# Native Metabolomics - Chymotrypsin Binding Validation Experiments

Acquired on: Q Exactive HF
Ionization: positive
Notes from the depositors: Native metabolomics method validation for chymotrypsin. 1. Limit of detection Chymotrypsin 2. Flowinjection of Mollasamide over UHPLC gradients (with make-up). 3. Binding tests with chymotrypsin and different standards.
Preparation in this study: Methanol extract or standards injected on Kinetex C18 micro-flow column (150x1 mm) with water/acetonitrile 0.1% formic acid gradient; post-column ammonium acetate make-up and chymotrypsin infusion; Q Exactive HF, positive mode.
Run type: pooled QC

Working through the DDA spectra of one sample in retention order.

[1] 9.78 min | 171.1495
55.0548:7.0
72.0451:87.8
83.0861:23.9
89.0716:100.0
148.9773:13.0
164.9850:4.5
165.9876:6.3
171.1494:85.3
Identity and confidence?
Ion C9H19N2O+, likely [M+H]+ of C9H18N2O; structure open.
Assigned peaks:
- 171.1494 precursor
- 89.0716 C3H9N2O+ (C6H10 lost)
- 83.0861 C6H11+ (C3H8N2O lost)
- 72.0451 C3H6NO+ (C6H13N lost)
- 55.0548 C4H7+ (C5H12N2O lost)
Structure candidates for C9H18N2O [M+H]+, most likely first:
- 3-Cyclohexyl-1,1-dimethylurea, CN(C)C(=O)NC1CCCCC1, p=0.29
- something else, p=0.71

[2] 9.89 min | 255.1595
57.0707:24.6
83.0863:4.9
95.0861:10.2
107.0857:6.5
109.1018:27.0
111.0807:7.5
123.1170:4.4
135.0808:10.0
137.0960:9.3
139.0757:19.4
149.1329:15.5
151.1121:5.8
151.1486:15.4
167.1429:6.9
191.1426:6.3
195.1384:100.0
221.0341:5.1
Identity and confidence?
Ion C14H23O4+, likely [M+H]+ of C14H22O4; structure open.
Assigned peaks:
- 195.1384 C12H19O2+ (C2H4O2 lost)
- 167.1429 C11H19O+ (C3H4O3 lost)
- 151.1486 C11H19+ (C3H4O4 lost)
- 151.1121 C10H15O+ (C4H8O3 lost)
- 149.1329 C11H17+ (C3H6O4 lost)
- 139.0757 C8H11O2+ (C6H12O2 lost)
- 137.0960 C9H13O+ (C5H10O3 lost)
- 135.0808 C9H11O+ (C5H12O3 lost)
- 123.1170 C9H15+ (C5H8O4 lost)
- 111.0807 C7H11O+ (C7H12O3 lost)
- 109.1018 C8H13+ (C6H10O4 lost)
- 107.0857 C8H11+ (C6H12O4 lost)
- 95.0861 C7H11+ (C7H12O4 lost)
- 83.0863 C6H11+ (C8H12O4 lost)
- 57.0707 C4H9+ (C10H14O4 lost)

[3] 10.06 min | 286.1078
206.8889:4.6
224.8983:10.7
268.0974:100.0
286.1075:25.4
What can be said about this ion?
Ion C16H16NO4+, likely [M+H]+ of C16H15NO4; structure open.
Assigned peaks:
- 286.1075 precursor
- 268.0974 C16H14NO3+ (H2O lost)
Structure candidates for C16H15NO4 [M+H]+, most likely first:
- Coumarin 343, O=C(O)c1cc2cc3c4c(c2oc1=O)CCCN4CCC3, p=0.50
- Cc1cc(C=Nc2ccc(O)c(C(=O)O)c2)cc(C)c1O, p=0.03
- something else, p=0.47
